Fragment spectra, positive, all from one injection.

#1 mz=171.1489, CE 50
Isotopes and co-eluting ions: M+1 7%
peak 46.065 / 100 [C2H8N+]; peak 48.031 / 28; peak 55.054 / 31 [C4H7+]; peak 72.044 / 76 [C3H6NO+ (C6H13N lost)]; peak 89.071 / 49 [C3H9N2O+ (C6H10 lost)]; peak 171.149 / 53 [precursor]
Which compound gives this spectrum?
Ion C9H19N2O+, likely [M+H]+ of C9H18N2O; structure open. Class: Organic carbonic acids and derivatives. Confidence 0.99. Eluted at 9.0 min.
Chance of each structure for C9H18N2O [M+H]+: 3-Cyclohexyl-1,1-dimethylurea, CN(C)C(=O)NC1CCCCC1 (0.31); not listed (0.69)

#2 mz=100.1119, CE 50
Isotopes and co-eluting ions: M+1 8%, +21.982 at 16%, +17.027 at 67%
peak 47.987 / 8; peak 55.054 / 29 [C4H7+ (C2H7N lost)]; peak 56.902 / 7; peak 68.986 / 8; peak 72.081 / 9 [C4H10N+ (C2H4 lost)]; peak 83.086 / 13 [C6H11+ (NH3 lost)]; peak 100.112 / 100 [precursor]
Annotation?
Ion C6H14N+, likely [M+H]+ of C6H13N; structure open. Class: Organonitrogen compounds. Confidence 0.94. Eluted at 9.0 min.
Chance of each structure for C6H13N [M+H]+: Cyclohexylamine, NC1CCCCC1 (0.31); not listed (0.69)

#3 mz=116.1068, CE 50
peak 70.065 / 100 [C4H8N+ (C2H6O lost)]; peak 72.081 / 34 [C4H10N+ (C2H4O lost)]; peak 73.084 / 7; peak 116.107 / 10 [precursor]
Which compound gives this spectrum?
The ion is C6H14NO+. Confidence 1.00. Eluted at 9.0 min.

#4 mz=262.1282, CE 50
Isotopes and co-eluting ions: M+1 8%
peak 57.034 / 4 [C3H5O+]; peak 60.081 / 13 [C3H10N+]; peak 85.028 / 100 [C4H5O2+]; peak 101.023 / 4 [C4H5O3+]; peak 103.039 / 9 [C4H7O3+]; peak 146.888 / 5; peak 262.129 / 22 [precursor]
What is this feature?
Lipid CAR 4:1;O2 (C11H19NO6, [M+H]+), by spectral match. Belongs to acylcarnitine. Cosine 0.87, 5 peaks. Eluted at 9.0 min.

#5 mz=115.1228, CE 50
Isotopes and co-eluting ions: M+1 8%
peak 44.049 / 9 [C2H6N+ (C4H9N lost)]; peak 55.054 / 28 [C4H7+ (C2H8N2 lost)]; peak 70.065 / 6 [C4H8N+ (C2H7N lost)]; peak 72.081 / 100 [C4H10N+ (C2H5N lost)]; peak 98.096 / 5 [C6H12N+ (NH3 lost)]; peak 115.123 / 8 [precursor]
What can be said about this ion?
Ion C6H15N2+, likely [M+H]+ of C6H14N2; structure open. Confidence 0.74. Eluted at 9.0 min.
Chance of each structure for C6H14N2 [M+H]+: 2,4,5-trimethylimidazolidine, CC1NC(C)C(C)N1 (0.05); 2-methyl-1,3-diazepane, CC1NCCCCN1 (0.04); N'-ethenylbutane-1,4-diamine, C=CNCCCCN (0.04); 2-(aziridin-1-yl)-2-methylpropan-1-amine, CC(C)(CN)N1CC1 (0.03); not listed (0.84)

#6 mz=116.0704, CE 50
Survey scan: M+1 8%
peak 40.920 / 5; peak 44.050 / 6 [C2H6N+ (C3H4O2 lost)]; peak 70.065 / 100 [C4H8N+ (CH2O2 lost)]; peak 72.081 / 32 [C4H10N+ (CO2 lost)]; peak 116.071 / 27 [precursor]
What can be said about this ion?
The ion is C5H10NO2+. Class: Carboxylic acids and derivatives. Possibly formed in the source. Confidence 1.00. Eluted at 9.0 min.

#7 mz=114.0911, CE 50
peak 43.018 / 5 [C2H3O+ (C4H9N lost)]; peak 44.049 / 100 [C2H6N+ (C4H6O lost)]; peak 58.065 / 5 [C3H8N+ (C3H4O lost)]; peak 68.050 / 7 [C4H6N+ (C2H6O lost)]; peak 70.065 / 3; peak 72.081 / 18 [C4H10N+ (C2H2O lost)]; peak 86.060 / 7 [C4H8NO+ (C2H4 lost)]; peak 86.071 / 11; peak 95.903 / 4; peak 114.091 / 18 [precursor]
Best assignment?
The ion is C6H12NO+. Confidence 0.97. Eluted at 9.0 min.

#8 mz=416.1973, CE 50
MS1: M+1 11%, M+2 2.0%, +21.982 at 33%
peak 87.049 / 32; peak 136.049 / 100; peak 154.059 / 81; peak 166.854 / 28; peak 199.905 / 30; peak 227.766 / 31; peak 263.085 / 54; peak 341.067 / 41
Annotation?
Unknown. Eluted at 9.0 min.

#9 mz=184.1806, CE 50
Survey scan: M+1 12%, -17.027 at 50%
peak 72.081 / 100 [C4H10N+]; peak 96.081 / 54 [C6H10N+ (C4H12N2 lost)]; peak 97.095 / 27; peak 101.017 / 26; peak 113.107 / 78 [C6H13N2+ (C4H9N lost)]; peak 139.124 / 29 [C8H15N2+ (C2H7N lost)]
Which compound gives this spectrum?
The ion is C10H22N3+. Confidence 1.00. Eluted at 9.0 min.

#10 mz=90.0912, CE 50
peak 44.049 / 100 [C2H6N+ (C2H6O lost)]; peak 72.081 / 4; peak 90.091 / 4 [precursor]
Annotation?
Ion C4H12NO+, likely [M+H]+ of C4H11NO; structure open. Class: Organonitrogen compounds. Confidence 0.99. Eluted at 9.0 min.
Chance of each structure for C4H11NO [M+H]+: Dimethylethanolamine, CN(C)CCO (0.40); 2-(ethylamino)ethanol, CCNCCO (0.12); 3-(methylamino)propan-1-ol, CNCCCO (0.04); not listed (0.44)

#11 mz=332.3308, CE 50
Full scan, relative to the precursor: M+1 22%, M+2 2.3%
peak 58.065 / 37 [C3H8N+]; peak 91.054 / 100 [C7H7+]; peak 240.268 / 26 [C16H34N+ (C7H8 lost)]; peak 332.331 / 75 [precursor]
Which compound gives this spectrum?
The ion is C23H42N+. Class: Benzene and substituted derivatives. Confidence 1.00. Eluted at 9.0 min.

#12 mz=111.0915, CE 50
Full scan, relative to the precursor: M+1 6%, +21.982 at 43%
peak 41.039 / 1; peak 43.054 / 1; peak 70.065 / 21 [C4H8N+ (C2H3N lost)]; peak 111.092 / 100 [precursor]
What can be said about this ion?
The ion is C6H11N2+. Confidence 0.99. Eluted at 9.0 min.

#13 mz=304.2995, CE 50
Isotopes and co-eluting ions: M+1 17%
peak 58.065 / 38 [C3H8N+]; peak 91.054 / 100 [C7H7+]; peak 212.237 / 23 [C14H30N+ (C7H8 lost)]; peak 304.300 / 59 [precursor]
Best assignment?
Benzododecinium, CCCCCCCCCCCC[N+](C)(C)Cc1ccccc1 or a close isomer (C21H38N, [M]+). Class: Benzene and substituted derivatives. Confidence 0.97. Eluted at 9.0 min.
Chance of each structure for C21H38N [M]+: Benzododecinium, CCCCCCCCCCCC[N+](C)(C)Cc1ccccc1 (0.97); not listed (0.03)

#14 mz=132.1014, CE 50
peak 43.029 / 10; peak 44.049 / 74 [C2H6N+ (C4H8O2 lost)]; peak 87.055 / 5; peak 90.055 / 100 [C3H8NO2+ (C3H6 lost)]
Which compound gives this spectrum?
Ion C6H14NO2+, likely [M+H]+ of C6H13NO2; structure open. Class: Carboxylic acids and derivatives. Confidence 0.95. Eluted at 9.0 min.
Chance of each structure for C6H13NO2 [M+H]+: 2-(propan-2-ylamino)propanoic acid, CC(C)NC(C)C(=O)O (0.17); Leucine, CC(C)CC(N)C(=O)O (0.04); not listed (0.79)

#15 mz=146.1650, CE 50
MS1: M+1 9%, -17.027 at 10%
peak 58.065 / 11 [C3H8N+ (C4H12N2 lost)]; peak 72.081 / 100 [C4H10N+ from *CCCCN]; peak 84.081 / 7; peak 87.964 / 4; peak 112.112 / 15; peak 129.138 / 7 [C7H17N2+ (NH3 lost)]; peak 146.165 / 10 [precursor]
Which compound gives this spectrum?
[M+H]+ of spermidine (C7H19N3); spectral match. NCCCCNCCCN. (Organic nitrogen compounds > Organonitrogen compounds). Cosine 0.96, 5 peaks. Eluted at 9.0 min.

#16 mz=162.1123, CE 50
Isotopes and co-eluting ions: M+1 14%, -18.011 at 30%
peak 51.031 / 19; peak 57.033 / 25 [C3H5O+]; peak 60.081 / 28 [C3H10N+]; peak 103.039 / 43 [C4H7O3+ (C3H9N lost)]; peak 117.080 / 17; peak 162.112 / 100 [precursor]
Identity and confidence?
The ion is C7H16NO3+. Confidence 1.00. Eluted at 9.0 min.

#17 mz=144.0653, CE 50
peak 58.034 / 17; peak 72.081 / 100 [C4H10N+ (C2O3 lost)]; peak 84.044 / 22 [C4H6NO+ (C2H4O2 lost)]; peak 98.060 / 26 [C5H8NO+ (CH2O2 lost)]; peak 126.055 / 22 [C6H8NO2+ (H2O lost)]; peak 144.065 / 74 [precursor]
Identity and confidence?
Ion C6H10NO3+, likely [M+H]+ of C6H9NO3; structure open. Confidence 0.92. Eluted at 9.0 min.
Chance of each structure for C6H9NO3 [M+H]+: 5,6-dimethylmorpholine-2,3-dione, CC1NC(=O)C(=O)OC1C (0.16); 4-propan-2-yl-1,3-oxazolidine-2,5-dione, CC(C)C1NC(=O)OC1=O (0.04); Trimethadione, CN1C(=O)OC(C)(C)C1=O (0.04); not listed (0.76)

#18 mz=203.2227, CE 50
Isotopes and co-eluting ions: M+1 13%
peak 58.065 / 18 [C3H8N+]; peak 72.081 / 7 [C4H10N+]; peak 84.081 / 45 [C5H10N+]; peak 112.112 / 100; peak 129.139 / 75 [C7H17N2+ from *CCCCNCCCN]
Identity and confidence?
[M+H]+ of Spermine (C10H26N4); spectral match. NCCCNCCCCNCCCN. Compound class: Organic nitrogen compounds > Organonitrogen compounds. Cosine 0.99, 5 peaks. Eluted at 9.0 min.

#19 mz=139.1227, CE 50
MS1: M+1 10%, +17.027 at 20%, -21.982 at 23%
peak 42.034 / 6 [C2H4N+ (C6H11N lost)]; peak 50.987 / 3; peak 59.010 / 3; peak 70.065 / 5 [C4H8N+ (C4H7N lost)]; peak 92.110 / 8; peak 97.076 / 6 [C5H9N2+ (C3H6 lost)]; peak 98.096 / 10 [C6H12N+ (C2H3N lost)]; peak 111.092 / 11 [C6H11N2+ (C2H4 lost)]; peak 121.039 / 3; peak 124.100 / 4; peak 139.123 / 100 [precursor]
Best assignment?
The ion is C8H15N2+. Confidence 1.00. Eluted at 9.0 min.

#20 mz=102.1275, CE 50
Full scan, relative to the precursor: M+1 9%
peak 46.065 / 7 [C2H8N+ (C4H8 lost)]; peak 57.070 / 7 [C4H9+ (C2H7N lost)]; peak 58.052 / 4; peak 58.065 / 5 [C3H8N+ (C3H8 lost)]; peak 74.096 / 15 [C4H12N+ (C2H4 lost)]; peak 102.128 / 100 [precursor]
What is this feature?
The ion is C6H16N+. Class: Organonitrogen compounds. Confidence 1.00. Eluted at 9.0 min.

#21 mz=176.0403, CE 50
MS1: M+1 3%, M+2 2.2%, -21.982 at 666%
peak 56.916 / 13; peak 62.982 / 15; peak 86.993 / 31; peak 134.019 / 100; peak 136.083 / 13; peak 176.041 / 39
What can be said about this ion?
Not annotated. Eluted at 9.1 min.

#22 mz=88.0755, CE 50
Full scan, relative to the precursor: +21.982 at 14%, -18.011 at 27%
peak 43.018 / 25 [C2H3O+ (C2H7N lost)]; peak 43.054 / 11 [C3H7+ (CH3NO lost)]; peak 70.065 / 64 [C4H8N+ (H2O lost)]; peak 71.049 / 11 [C4H7O+ (NH3 lost)]; peak 88.076 / 100 [precursor]
What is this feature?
Ion C4H10NO+, likely [M+H]+ of C4H9NO; structure open. Confidence 0.93. Eluted at 9.1 min.
Chance of each structure for C4H9NO [M+H]+: 3-aminobutan-2-one, CC(=O)C(C)N (0.19); not listed (0.81)

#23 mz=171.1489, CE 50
peak 46.065 / 100 [C2H8N+]; peak 55.054 / 51 [C4H7+]; peak 67.966 / 23; peak 72.044 / 98 [C3H6NO+ (C6H13N lost)]; peak 83.086 / 26 [C6H11+ from *C1CCCCC1]; peak 89.071 / 51 [C3H9N2O+ (C6H10 lost)]; peak 171.150 / 43 [precursor]
Annotation?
Best structure, with high confidence: 3-Cyclohexyl-1,1-dimethylurea, CN(C)C(=O)NC1CCCCC1 (C9H18N2O, [M+H]+). Class: Organic carbonic acids and derivatives. Confidence 0.92. Eluted at 9.1 min.
Chance of each structure for C9H18N2O [M+H]+: 3-Cyclohexyl-1,1-dimethylurea, CN(C)C(=O)NC1CCCCC1 (0.92); not listed (0.08)

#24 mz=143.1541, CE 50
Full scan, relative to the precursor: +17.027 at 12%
peak 45.060 / 13; peak 54.973 / 13; peak 72.081 / 52 [C4H10N+ (C4H9N lost)]; peak 100.112 / 100 [C6H14N+ (C2H5N lost)]; peak 121.160 / 13
Which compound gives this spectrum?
The ion is C8H19N2+. Confidence 1.00. Eluted at 9.1 min.

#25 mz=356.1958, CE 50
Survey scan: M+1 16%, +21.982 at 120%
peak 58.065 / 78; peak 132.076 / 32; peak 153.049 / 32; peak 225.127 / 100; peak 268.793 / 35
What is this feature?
Not annotated. Eluted at 9.1 min.

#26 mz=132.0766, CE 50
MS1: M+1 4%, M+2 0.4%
peak 43.029 / 10; peak 44.049 / 73 [C2H6N+ (C2H4N2O2 lost)]; peak 87.055 / 5 [C3H7N2O+ (CH3NO lost)]; peak 90.055 / 100 [C3H8NO2+ (CH2N2 lost)]; peak 132.077 / 83 [precursor]
Which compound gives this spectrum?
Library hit: Creatine; C4H9N3O2; [M+H]+; CN(CC(=O)O)C(=N)N. Compound class: Organic acids and derivatives > Carboxylic acids and derivatives. May be an in-source fragment of scan 25. Eluted at 9.1 min.

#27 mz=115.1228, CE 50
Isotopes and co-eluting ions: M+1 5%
peak 44.049 / 8 [C2H6N+ (C4H9N lost)]; peak 55.054 / 24 [C4H7+ (C2H8N2 lost)]; peak 70.065 / 10 [C4H8N+ (C2H7N lost)]; peak 72.081 / 100 [C4H10N+ (C2H5N lost)]; peak 87.092 / 5 [C4H11N2+ (C2H4 lost)]; peak 98.097 / 4 [C6H12N+ (NH3 lost)]; peak 115.122 / 12 [precursor]
What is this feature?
Ion C6H15N2+, likely [M+H]+ of C6H14N2; structure open. Confidence 0.74. Eluted at 9.1 min.
Chance of each structure for C6H14N2 [M+H]+: 2,4,5-trimethylimidazolidine, CC1NC(C)C(C)N1 (0.05); 2-methyl-1,3-diazepane, CC1NCCCCN1 (0.04); N'-ethenylbutane-1,4-diamine, C=CNCCCCN (0.04); 2-(aziridin-1-yl)-2-methylpropan-1-amine, CC(C)(CN)N1CC1 (0.03); not listed (0.84)

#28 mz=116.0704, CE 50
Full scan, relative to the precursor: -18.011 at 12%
peak 70.065 / 100 [C4H8N+ (CH2O2 lost)]; peak 72.081 / 37 [C4H10N+ (CO2 lost)]; peak 73.084 / 9; peak 98.097 / 7; peak 116.070 / 31 [precursor]
Best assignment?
The ion is C5H10NO2+. Class: Carboxylic acids and derivatives. Possibly formed in the source. Confidence 1.00. Eluted at 9.1 min.

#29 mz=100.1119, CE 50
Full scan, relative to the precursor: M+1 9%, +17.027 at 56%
peak 50.973 / 7; peak 55.054 / 28 [C4H7+ (C2H7N lost)]; peak 83.086 / 10 [C6H11+ (NH3 lost)]; peak 100.112 / 100 [precursor]
What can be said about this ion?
The ion is C6H14N+. Confidence 1.00. Eluted at 9.1 min.

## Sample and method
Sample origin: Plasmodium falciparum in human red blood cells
MS platform: Thermo Orbitrap Exploris 240
Sample metadata: health: infected; material: red blood cells; time: 12 h; strain: PfD7-GFP; dose: 41 µM; chromatography: HILIC; Atlantis Premier BEH Z-HILIC (100 x 2.1mm, 1.7um)
Data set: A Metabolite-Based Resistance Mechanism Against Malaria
